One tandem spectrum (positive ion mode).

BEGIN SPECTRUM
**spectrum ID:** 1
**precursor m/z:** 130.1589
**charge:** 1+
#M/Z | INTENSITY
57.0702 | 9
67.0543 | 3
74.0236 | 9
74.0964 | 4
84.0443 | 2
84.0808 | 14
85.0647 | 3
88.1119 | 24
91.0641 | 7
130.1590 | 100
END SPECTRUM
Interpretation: Ion formula C8H20N+; adduct and structure open. Class: Organonitrogen compounds. Possibly formed in the source. Confidence 0.98. tR 6.8 min.

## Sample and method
Species: Mus musculus
Acquired on: Q Exactive
Material: liver
Extract: 70% methanol
Genotype: wild type
Dataset: BAAT knockout mouse metabolome
Tags: Mouse, bile acid, BAAT
